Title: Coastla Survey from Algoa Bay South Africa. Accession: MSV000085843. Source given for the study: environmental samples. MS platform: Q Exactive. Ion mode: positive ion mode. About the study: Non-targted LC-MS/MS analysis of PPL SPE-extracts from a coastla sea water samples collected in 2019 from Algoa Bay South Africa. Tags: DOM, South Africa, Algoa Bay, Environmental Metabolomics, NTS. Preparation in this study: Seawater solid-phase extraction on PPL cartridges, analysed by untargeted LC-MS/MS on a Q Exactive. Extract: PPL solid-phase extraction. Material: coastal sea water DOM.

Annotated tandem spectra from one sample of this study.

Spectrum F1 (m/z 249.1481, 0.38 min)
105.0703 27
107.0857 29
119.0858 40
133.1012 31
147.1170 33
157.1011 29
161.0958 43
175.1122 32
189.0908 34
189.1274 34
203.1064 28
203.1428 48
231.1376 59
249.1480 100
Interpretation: Ion C15H21O3+, likely [M+H]+ of C15H20O3; structure open.
Peak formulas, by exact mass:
  249.1480: C15H21O3+ (precursor)
  231.1376: C15H19O2+
  203.1428: C14H19O+
  203.1064: C13H15O2+
  189.1274: C13H17O+
  189.0908: C12H13O2+
  147.1170: C11H15+
  119.0858: C9H11+
  107.0857: C8H11+
  105.0703: C8H9+

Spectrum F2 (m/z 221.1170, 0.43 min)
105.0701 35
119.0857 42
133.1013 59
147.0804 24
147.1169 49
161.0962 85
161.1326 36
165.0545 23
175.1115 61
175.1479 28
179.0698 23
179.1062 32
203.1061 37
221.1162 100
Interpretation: Composition C13H17O3+; not identified further.
Peak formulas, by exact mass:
  221.1162: C13H17O3+ (precursor)
  203.1061: C13H15O2+
  179.1062: C11H15O2+
  179.0698: C10H11O3+
  165.0545: C9H9O3+
  147.1169: C11H15+
  147.0804: C10H11O+
  119.0857: C9H11+
  105.0701: C8H9+

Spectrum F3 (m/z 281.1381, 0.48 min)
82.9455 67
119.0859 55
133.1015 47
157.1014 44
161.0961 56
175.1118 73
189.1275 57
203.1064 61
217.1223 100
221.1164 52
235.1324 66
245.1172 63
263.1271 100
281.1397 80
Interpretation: Ion C15H21O5+, likely [M+H]+ of C15H20O5; structure open.
Peak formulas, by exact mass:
  281.1397: C15H21O5+ (precursor)
  263.1271: C15H19O4+
  245.1172: C15H17O3+
  235.1324: C14H19O3+
  221.1164: C13H17O3+
  217.1223: C14H17O2+
  203.1064: C13H15O2+
  189.1275: C13H17O+
  119.0859: C9H11+

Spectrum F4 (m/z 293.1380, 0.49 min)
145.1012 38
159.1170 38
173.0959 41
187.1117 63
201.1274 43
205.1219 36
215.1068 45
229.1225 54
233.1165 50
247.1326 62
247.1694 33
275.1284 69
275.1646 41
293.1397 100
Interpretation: Composition C16H21O5+; not identified further.
Peak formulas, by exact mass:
  293.1397: C16H21O5+ (precursor)
  275.1284: C16H19O4+
  247.1326: C15H19O3+
  233.1165: C14H17O3+
  229.1225: C15H17O2+
  215.1068: C14H15O2+
  205.1219: C13H17O2+
  201.1274: C14H17O+

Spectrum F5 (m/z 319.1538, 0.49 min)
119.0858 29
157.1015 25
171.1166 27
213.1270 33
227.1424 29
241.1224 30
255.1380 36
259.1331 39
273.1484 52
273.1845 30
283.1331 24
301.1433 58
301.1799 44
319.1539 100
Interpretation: Composition C18H23O5+; not identified further.
Peak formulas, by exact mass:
  319.1539: C18H23O5+ (precursor)
  301.1433: C18H21O4+
  283.1331: C18H19O3+
  273.1484: C17H21O3+
  259.1331: C16H19O3+
  255.1380: C17H19O2+
  241.1224: C16H17O2+
  227.1424: C16H19O+
  213.1270: C15H17O+
  171.1166: C13H15+
  119.0858: C9H11+

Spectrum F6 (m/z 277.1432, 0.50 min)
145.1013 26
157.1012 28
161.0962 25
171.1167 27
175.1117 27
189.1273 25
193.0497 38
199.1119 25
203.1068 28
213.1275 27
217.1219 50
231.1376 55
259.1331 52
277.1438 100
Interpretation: Composition C16H21O4+; not identified further.
Peak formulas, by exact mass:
  277.1438: C16H21O4+ (precursor)
  259.1331: C16H19O3+
  231.1376: C15H19O2+
  217.1219: C14H17O2+
  213.1275: C15H17O+
  203.1068: C13H15O2+
  199.1119: C14H15O+
  193.0497: C10H9O4+
  189.1273: C13H17O+
  171.1167: C13H15+

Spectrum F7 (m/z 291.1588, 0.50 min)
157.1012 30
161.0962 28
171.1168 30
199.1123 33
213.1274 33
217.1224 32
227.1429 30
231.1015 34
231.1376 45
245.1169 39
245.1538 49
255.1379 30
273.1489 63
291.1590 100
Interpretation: Composition C17H23O4+; not identified further.
Peak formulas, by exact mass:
  291.1590: C17H23O4+ (precursor)
  273.1489: C17H21O3+
  255.1379: C17H19O2+
  245.1538: C16H21O2+
  245.1169: C15H17O3+
  231.1376: C15H19O2+
  231.1015: C14H15O3+
  227.1429: C16H19O+
  217.1224: C14H17O2+
  213.1274: C15H17O+
  199.1123: C14H15O+
  171.1168: C13H15+

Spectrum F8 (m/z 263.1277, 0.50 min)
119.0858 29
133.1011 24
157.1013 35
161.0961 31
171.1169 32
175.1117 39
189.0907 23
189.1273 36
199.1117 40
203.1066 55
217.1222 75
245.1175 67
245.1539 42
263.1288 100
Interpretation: Composition C15H19O4+; not identified further. Co-elutes with F3, which gives this ion as a fragment: possibly formed in the source.
Peak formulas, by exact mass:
  263.1288: C15H19O4+ (precursor)
  245.1175: C15H17O3+
  217.1222: C14H17O2+
  203.1066: C13H15O2+
  199.1117: C14H15O+
  189.1273: C13H17O+
  189.0907: C12H13O2+
  171.1169: C13H15+
  119.0858: C9H11+

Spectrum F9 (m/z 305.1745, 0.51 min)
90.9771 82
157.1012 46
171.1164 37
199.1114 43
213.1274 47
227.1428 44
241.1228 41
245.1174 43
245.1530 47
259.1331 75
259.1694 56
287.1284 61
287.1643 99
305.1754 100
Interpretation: Composition C18H25O4+; not identified further.
Peak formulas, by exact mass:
  305.1754: C18H25O4+ (precursor)
  287.1643: C18H23O3+
  259.1694: C17H23O2+
  259.1331: C16H19O3+
  245.1530: C16H21O2+
  245.1174: C15H17O3+
  241.1228: C16H17O2+
  227.1428: C16H19O+
  213.1274: C15H17O+
  199.1114: C14H15O+
  171.1164: C13H15+

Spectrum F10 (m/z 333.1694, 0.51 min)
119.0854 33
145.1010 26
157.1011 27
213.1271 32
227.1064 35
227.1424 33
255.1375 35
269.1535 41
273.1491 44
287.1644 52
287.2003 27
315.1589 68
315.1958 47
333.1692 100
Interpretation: Composition C19H25O5+; not identified further.
Peak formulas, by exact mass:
  333.1692: C19H25O5+ (precursor)
  315.1589: C19H23O4+
  287.1644: C18H23O3+
  273.1491: C17H21O3+
  269.1535: C18H21O2+
  255.1375: C17H19O2+
  227.1424: C16H19O+
  227.1064: C15H15O2+
  213.1271: C15H17O+
  119.0854: C9H11+

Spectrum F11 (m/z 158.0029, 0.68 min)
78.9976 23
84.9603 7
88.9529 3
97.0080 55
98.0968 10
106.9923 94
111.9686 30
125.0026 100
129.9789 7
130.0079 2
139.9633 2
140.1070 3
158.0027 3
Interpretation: Unknown.

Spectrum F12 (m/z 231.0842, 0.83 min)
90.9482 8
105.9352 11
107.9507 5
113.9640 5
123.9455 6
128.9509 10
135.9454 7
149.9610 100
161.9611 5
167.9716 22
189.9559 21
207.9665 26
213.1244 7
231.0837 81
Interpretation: Unassigned.

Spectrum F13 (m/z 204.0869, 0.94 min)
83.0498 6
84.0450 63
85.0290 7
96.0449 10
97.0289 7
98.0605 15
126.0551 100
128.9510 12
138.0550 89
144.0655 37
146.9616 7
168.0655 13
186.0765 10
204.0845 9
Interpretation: Composition C8H14NO5+; not identified further. May be an in-source fragment.
Peak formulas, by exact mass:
  204.0845: C8H14NO5+ (precursor)
  186.0765: C8H12NO4+
  168.0655: C8H10NO3+
  144.0655: C6H10NO3+
  138.0550: C7H8NO2+
  126.0551: C6H8NO2+
  98.0605: C5H8NO+
  97.0289: C5H5O2+
  96.0449: C5H6NO+
  85.0290: C4H5O2+
  84.0450: C4H6NO+
  83.0498: C5H7O+

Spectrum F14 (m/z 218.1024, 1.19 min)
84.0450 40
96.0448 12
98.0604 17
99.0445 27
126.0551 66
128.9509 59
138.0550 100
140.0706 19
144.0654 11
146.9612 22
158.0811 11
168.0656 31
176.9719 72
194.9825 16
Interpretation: Composition C9H16NO5+; not identified further.
Peak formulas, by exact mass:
  168.0656: C8H10NO3+
  158.0811: C7H12NO3+
  144.0654: C6H10NO3+
  140.0706: C7H10NO2+
  138.0550: C7H8NO2+
  126.0551: C6H8NO2+
  99.0445: C5H7O2+
  98.0604: C5H8NO+
  96.0448: C5H6NO+
  84.0450: C4H6NO+

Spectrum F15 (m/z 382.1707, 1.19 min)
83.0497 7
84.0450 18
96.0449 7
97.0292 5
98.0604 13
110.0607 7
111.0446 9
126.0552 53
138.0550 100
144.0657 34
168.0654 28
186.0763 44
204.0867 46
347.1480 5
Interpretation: Ion C15H28NO10+, likely [M+H]+ of C15H27NO10; structure open.
Peak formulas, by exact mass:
  204.0867: C8H14NO5+
  186.0763: C8H12NO4+
  168.0654: C8H10NO3+
  144.0657: C6H10NO3+
  138.0550: C7H8NO2+
  126.0552: C6H8NO2+
  111.0446: C6H7O2+
  110.0607: C6H8NO+
  98.0604: C5H8NO+
  97.0292: C5H5O2+
  96.0449: C5H6NO+
  84.0450: C4H6NO+
  83.0497: C5H7O+

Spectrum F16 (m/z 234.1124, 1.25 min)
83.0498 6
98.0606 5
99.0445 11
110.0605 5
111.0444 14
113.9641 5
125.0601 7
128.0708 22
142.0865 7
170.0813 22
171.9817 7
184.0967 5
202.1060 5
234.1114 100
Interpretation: Composition C13H16NO3+; not identified further.
Peak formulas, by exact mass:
  234.1114: C13H16NO3+ (precursor)
  184.0967: C9H14NO3+
  170.0813: C8H12NO3+
  142.0865: C7H12NO2+
  128.0708: C6H10NO2+
  125.0601: C7H9O2+
  111.0444: C6H7O2+
  110.0605: C6H8NO+
  99.0445: C5H7O2+
  98.0606: C5H8NO+
  83.0498: C5H7O+

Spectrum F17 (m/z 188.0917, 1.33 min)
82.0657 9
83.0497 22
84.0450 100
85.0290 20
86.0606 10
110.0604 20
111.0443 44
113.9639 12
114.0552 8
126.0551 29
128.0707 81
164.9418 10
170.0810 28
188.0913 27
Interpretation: Composition C8H14NO4+; not identified further. May be an in-source fragment.
Peak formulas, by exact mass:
  188.0913: C8H14NO4+ (precursor)
  170.0810: C8H12NO3+
  128.0707: C6H10NO2+
  126.0551: C6H8NO2+
  114.0552: C5H8NO2+
  111.0443: C6H7O2+
  110.0604: C6H8NO+
  86.0606: C4H8NO+
  85.0290: C4H5O2+
  84.0450: C4H6NO+
  83.0497: C5H7O+
  82.0657: C5H8N+

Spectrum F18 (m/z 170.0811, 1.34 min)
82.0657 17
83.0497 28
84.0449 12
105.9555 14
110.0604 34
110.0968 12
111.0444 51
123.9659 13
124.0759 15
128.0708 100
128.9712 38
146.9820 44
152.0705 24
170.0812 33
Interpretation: Composition C8H12NO3+; not identified further. May be an in-source fragment.
Peak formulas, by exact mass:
  170.0812: C8H12NO3+ (precursor)
  152.0705: C8H10NO2+
  128.0708: C6H10NO2+
  124.0759: C7H10NO+
  111.0444: C6H7O2+
  110.0604: C6H8NO+
  84.0449: C4H6NO+
  83.0497: C5H7O+
  82.0657: C5H8N+

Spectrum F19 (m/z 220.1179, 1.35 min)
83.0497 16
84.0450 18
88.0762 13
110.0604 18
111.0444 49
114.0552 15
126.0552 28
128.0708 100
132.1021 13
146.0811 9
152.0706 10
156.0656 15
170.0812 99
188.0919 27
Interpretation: Ion C9H18NO5+, likely [M+H]+ of C9H17NO5; structure open. Likely class: Organooxygen compounds.
Peak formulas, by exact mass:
  188.0919: C8H14NO4+
  170.0812: C8H12NO3+
  156.0656: C7H10NO3+
  152.0706: C8H10NO2+
  146.0811: C6H12NO3+
  132.1021: C6H14NO2+
  128.0708: C6H10NO2+
  126.0552: C6H8NO2+
  114.0552: C5H8NO2+
  111.0444: C6H7O2+
  110.0604: C6H8NO+
  88.0762: C4H10NO+
  84.0450: C4H6NO+
  83.0497: C5H7O+

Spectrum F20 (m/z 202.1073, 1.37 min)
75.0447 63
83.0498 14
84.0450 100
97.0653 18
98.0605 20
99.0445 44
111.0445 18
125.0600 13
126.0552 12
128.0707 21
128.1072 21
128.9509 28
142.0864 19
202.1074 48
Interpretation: Composition C9H16NO4+; not identified further.
Peak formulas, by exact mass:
  202.1074: C9H16NO4+ (precursor)
  142.0864: C7H12NO2+
  128.1072: C7H14NO+
  128.0707: C6H10NO2+
  126.0552: C6H8NO2+
  125.0600: C7H9O2+
  111.0445: C6H7O2+
  99.0445: C5H7O2+
  98.0605: C5H8NO+
  97.0653: C6H9O+
  84.0450: C4H6NO+
  83.0498: C5H7O+
  75.0447: C3H7O2+

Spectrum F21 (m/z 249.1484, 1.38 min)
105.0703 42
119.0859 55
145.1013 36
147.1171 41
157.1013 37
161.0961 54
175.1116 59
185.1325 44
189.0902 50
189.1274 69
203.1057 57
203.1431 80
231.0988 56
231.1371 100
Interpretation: Ion C15H21O3+, likely [M+H]+ of C15H20O3; structure open.
Peak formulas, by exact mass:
  231.1371: C15H19O2+
  203.1431: C14H19O+
  203.1057: C13H15O2+
  189.1274: C13H17O+
  189.0902: C12H13O2+
  185.1325: C14H17+
  147.1171: C11H15+
  119.0859: C9H11+
  105.0703: C8H9+

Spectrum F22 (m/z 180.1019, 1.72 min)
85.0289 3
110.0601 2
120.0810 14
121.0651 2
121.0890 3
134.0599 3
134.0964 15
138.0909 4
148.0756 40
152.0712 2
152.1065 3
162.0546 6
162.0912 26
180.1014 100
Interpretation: Ion C10H14NO2+, likely [M+H]+ of C10H13NO2; structure open.
Peak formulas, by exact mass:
  180.1014: C10H14NO2+ (precursor)
  162.0912: C10H12NO+
  152.1065: C9H14NO+
  152.0712: C8H10NO2+
  148.0756: C9H10NO+
  138.0909: C8H12NO+
  134.0964: C9H12N+
  134.0599: C8H8NO+
  121.0651: C8H9O+
  120.0810: C8H10N+
  110.0601: C6H8NO+
  85.0289: C4H5O2+

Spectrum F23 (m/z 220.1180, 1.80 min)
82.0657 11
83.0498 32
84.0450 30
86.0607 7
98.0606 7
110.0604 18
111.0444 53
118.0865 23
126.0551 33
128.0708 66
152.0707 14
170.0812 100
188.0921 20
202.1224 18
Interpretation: Ion C9H18NO5+, likely [M+H]+ of C9H17NO5; structure open. Likely class: Organooxygen compounds.
Peak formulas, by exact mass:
  188.0921: C8H14NO4+
  170.0812: C8H12NO3+
  152.0707: C8H10NO2+
  128.0708: C6H10NO2+
  126.0551: C6H8NO2+
  118.0865: C5H12NO2+
  111.0444: C6H7O2+
  110.0604: C6H8NO+
  98.0606: C5H8NO+
  86.0607: C4H8NO+
  84.0450: C4H6NO+
  83.0498: C5H7O+
  82.0657: C5H8N+

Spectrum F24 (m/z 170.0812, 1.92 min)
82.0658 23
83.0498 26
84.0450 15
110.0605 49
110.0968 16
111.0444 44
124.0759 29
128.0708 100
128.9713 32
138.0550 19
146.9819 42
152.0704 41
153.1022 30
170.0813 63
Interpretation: Composition C8H12NO3+; not identified further.
Peak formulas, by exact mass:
  170.0813: C8H12NO3+ (precursor)
  152.0704: C8H10NO2+
  138.0550: C7H8NO2+
  128.0708: C6H10NO2+
  124.0759: C7H10NO+
  111.0444: C6H7O2+
  110.0605: C6H8NO+
  84.0450: C4H6NO+
  83.0498: C5H7O+
  82.0658: C5H8N+

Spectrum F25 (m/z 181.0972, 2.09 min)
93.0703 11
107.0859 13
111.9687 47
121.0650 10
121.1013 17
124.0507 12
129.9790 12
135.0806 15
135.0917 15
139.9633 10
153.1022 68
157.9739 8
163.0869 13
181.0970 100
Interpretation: Composition C9H13N2O2+; not identified further.
Peak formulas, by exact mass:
  181.0970: C9H13N2O2+ (precursor)
  163.0869: C9H11N2O+
  153.1022: C8H13N2O+
  121.0650: C8H9O+
  107.0859: C8H11+
  93.0703: C7H9+

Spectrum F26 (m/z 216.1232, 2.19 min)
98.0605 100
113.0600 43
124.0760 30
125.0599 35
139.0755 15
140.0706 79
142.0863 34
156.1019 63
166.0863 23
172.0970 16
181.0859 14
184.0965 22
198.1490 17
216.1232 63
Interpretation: Composition C10H18NO4+; not identified further.
Peak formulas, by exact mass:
  216.1232: C10H18NO4+ (precursor)
  184.0965: C9H14NO3+
  181.0859: C10H13O3+
  172.0970: C8H14NO3+
  166.0863: C9H12NO2+
  156.1019: C8H14NO2+
  142.0863: C7H12NO2+
  140.0706: C7H10NO2+
  139.0755: C8H11O2+
  125.0599: C7H9O2+
  124.0760: C7H10NO+
  113.0600: C6H9O2+
  98.0605: C5H8NO+

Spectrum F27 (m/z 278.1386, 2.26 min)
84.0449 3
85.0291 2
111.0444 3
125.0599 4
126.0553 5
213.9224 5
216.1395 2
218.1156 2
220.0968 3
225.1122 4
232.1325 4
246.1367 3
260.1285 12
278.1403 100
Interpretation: Composition C15H20NO4+; not identified further.
Peak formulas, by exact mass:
  278.1403: C15H20NO4+ (precursor)
  260.1285: C15H18NO3+
  232.1325: C14H18NO2+
  225.1122: C12H17O4+
  220.0968: C12H14NO3+
  126.0553: C6H8NO2+
  125.0599: C7H9O2+
  111.0444: C6H7O2+
  85.0291: C4H5O2+
  84.0449: C4H6NO+

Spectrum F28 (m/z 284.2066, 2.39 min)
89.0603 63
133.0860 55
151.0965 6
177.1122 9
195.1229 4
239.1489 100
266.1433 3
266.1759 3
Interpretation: Ion C12H30NO6+, likely [M+NH4]+ of C12H26O6; structure open.
Peak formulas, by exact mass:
  239.1489: C10H23O6+
  151.0965: C6H15O4+
  89.0603: C4H9O2+
Structure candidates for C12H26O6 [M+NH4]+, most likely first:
  3,6,9,12,15-Pentaoxaheptadecan-1-ol, CCOCCOCCOCCOCCOCCO (41%)
  not listed (59%)

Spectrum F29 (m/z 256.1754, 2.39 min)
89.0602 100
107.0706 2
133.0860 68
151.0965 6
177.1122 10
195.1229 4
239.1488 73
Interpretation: Best structure, with high confidence: pentaethylene glycol, OCCOCCOCCOCCOCCO (C10H22O6, [M+NH4]+).
Peak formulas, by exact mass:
  239.1488: C10H23O6+
  177.1122: C8H17O4+ (*CCOCCOCCOCCO)
  151.0965: C6H15O4+ (*OCCOCCOCCO)
  89.0602: C4H9O2+ (*CCOCCO)
Structure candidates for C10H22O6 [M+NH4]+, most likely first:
  pentaethylene glycol, OCCOCCOCCOCCOCCO (91%)
  not listed (9%)

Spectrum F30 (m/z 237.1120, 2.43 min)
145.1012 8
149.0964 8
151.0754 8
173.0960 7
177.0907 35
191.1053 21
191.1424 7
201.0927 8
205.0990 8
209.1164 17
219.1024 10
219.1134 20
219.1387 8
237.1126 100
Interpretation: Composition C13H17O4+; not identified further.
Peak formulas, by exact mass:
  237.1126: C13H17O4+ (precursor)
  219.1024: C13H15O3+
  209.1164: C12H17O3+
  177.0907: C11H13O2+
  151.0754: C9H11O2+

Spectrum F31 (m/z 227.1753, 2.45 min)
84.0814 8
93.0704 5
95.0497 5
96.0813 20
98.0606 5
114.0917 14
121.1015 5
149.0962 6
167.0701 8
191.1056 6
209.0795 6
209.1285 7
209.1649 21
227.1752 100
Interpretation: Composition C12H23N2O2+; not identified further.
Peak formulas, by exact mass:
  227.1752: C12H23N2O2+ (precursor)
  209.1649: C12H21N2O+
  114.0917: C6H12NO+
  98.0606: C5H8NO+
  96.0813: C6H10N+
  95.0497: C6H7O+
  93.0704: C7H9+
  84.0814: C5H10N+

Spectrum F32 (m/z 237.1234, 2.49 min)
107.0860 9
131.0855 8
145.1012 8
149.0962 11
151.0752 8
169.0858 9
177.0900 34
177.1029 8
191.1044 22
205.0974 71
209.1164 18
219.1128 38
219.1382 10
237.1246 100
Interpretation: Composition C12H17N2O3+; not identified further.
Peak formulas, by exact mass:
  237.1246: C12H17N2O3+ (precursor)
  219.1128: C12H15N2O2+
  205.0974: C11H13N2O2+
  177.1029: C10H13N2O+
  177.0900: C11H13O2+
  169.0858: C9H13O3+
  151.0752: C9H11O2+
  131.0855: C10H11+
  107.0860: C8H11+

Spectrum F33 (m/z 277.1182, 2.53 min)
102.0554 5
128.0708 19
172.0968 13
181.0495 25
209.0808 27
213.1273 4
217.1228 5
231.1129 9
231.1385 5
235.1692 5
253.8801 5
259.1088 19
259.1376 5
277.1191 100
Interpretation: Ion formula probably C14H17N2O4+.
Peak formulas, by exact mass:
  277.1191: C14H17N2O4+ (precursor)
  231.1129: C13H15N2O2+
  209.0808: C11H13O4+
  181.0495: C9H9O4+
  172.0968: C8H14NO3+
  128.0708: C6H10NO2+
  102.0554: C4H8NO2+
